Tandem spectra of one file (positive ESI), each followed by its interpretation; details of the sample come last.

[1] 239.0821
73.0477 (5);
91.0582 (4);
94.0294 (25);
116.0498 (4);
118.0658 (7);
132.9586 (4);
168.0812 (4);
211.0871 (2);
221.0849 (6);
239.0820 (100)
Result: Ion C14H11N2O2+, likely [M+H]+ of C14H10N2O2; structure open. Observed at 22.0 min.
Fragment ions: 239.0820: precursor; 211.0871: C13H11N2O+ (CO lost); 168.0812: C12H10N+ (C2HNO2 lost); 118.0658: C8H8N+ (C6H3NO2 lost); 116.0498: C8H6N+ (C6H5NO2 lost); 94.0294: C5H4NO+ (C9H7NO lost)
Chance of each structure for C14H10N2O2 [M+H]+: 3-benzylpyrrolo[1,2-a]pyrazine-1,4-dione, O=C1N=C(Cc2ccccc2)C(=O)n2cccc21, p=17%; other, p=83%

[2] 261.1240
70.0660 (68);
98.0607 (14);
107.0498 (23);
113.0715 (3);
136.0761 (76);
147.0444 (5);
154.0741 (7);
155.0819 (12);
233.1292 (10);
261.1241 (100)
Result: [M+H]+ of cyclo(tyrosyl-prolyl) (C14H16N2O3); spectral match. O=C1C(Cc2ccc(O)cc2)N=C(O)C2CCCN12. Observed at 22.1 min.
Fragment ions: 261.1241: precursor; 233.1292: C13H17N2O2+ (CO lost); 155.0819: C7H11N2O2+ (C7H6O lost); 147.0444: C9H7O2+ (C5H10N2O lost); 136.0761: C8H10NO+ tyrosine immonium; 113.0715: C5H9N2O+ (C9H8O2 lost); 107.0498: C7H7O+ hydroxybenzyl; 98.0607: C5H8NO+ (C9H9NO2 lost); 70.0660: C4H8N+ pyrrolinium (proline/pyrrolidine immonium)

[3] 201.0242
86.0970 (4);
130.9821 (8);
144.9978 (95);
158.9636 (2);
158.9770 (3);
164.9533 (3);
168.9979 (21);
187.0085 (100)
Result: Unknown. Observed at 21.9 min.

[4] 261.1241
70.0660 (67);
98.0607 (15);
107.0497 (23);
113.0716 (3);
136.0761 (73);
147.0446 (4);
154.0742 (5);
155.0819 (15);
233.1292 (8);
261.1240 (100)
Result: Putatively cyclo(tyrosyl-prolyl) (C14H16N2O3, [M+H]+): O=C1C(Cc2ccc(O)cc2)N=C(O)C2CCCN12. Observed at 21.8 min.
Fragment ions: 261.1240: precursor; 233.1292: C13H17N2O2+ (CO lost); 155.0819: C7H11N2O2+ (C7H6O lost); 147.0446: C9H7O2+ (C5H10N2O lost); 136.0761: C8H10NO+ tyrosine immonium; 113.0716: C5H9N2O+ (C9H8O2 lost); 107.0497: C7H7O+ hydroxybenzyl; 98.0607: C5H8NO+ (C9H9NO2 lost); 70.0660: C4H8N+ pyrrolinium (proline/pyrrolidine immonium)

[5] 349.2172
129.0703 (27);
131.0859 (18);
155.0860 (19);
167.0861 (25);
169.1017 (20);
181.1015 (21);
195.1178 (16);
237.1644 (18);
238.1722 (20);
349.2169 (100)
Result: The ion is C24H29O2+. Observed at 21.9 min.
Fragment ions: 349.2169: precursor; 238.1722: C18H22+•; 237.1644: C18H21+ (C6H8O2 lost); 195.1178: C15H15+ (C9H14O2 lost); 181.1015: C14H13+ (C10H16O2 lost); 169.1017: C13H13+ (C11H16O2 lost); 167.0861: C13H11+ (C11H18O2 lost); 155.0860: C12H11+ (C12H18O2 lost); 131.0859: C10H11+; 129.0703: C10H9+

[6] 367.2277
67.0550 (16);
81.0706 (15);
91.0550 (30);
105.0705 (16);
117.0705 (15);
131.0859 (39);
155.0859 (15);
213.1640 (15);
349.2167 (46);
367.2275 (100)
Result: The ion is C24H31O3+. Observed at 21.8 min.
Fragment ions: 367.2275: precursor; 349.2167: C24H29O2+ (H2O lost); 213.1640: C16H21+ (C8H10O3 lost); 155.0859: C12H11+; 131.0859: C10H11+; 117.0705: C9H9+; 105.0705: C8H9+; 91.0550: C7H7+; 81.0706: C6H9+; 67.0550: C5H7+

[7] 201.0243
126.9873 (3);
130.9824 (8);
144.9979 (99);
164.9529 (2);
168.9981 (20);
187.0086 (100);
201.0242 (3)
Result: No confident match or formula. Observed at 22.3 min.

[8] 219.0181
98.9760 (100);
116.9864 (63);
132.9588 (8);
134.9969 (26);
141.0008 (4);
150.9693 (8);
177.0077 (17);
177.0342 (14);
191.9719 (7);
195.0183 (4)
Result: Unknown. Observed at 22.3 min.

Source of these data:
Organism: Bacillus amyloliquefaciens
Mass spectrometer: Q Exactive
Preparation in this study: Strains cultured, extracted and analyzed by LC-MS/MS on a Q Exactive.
Sample metadata: strain: GZYCT-4
Project: Tiny Earth JGI strains Batch 1
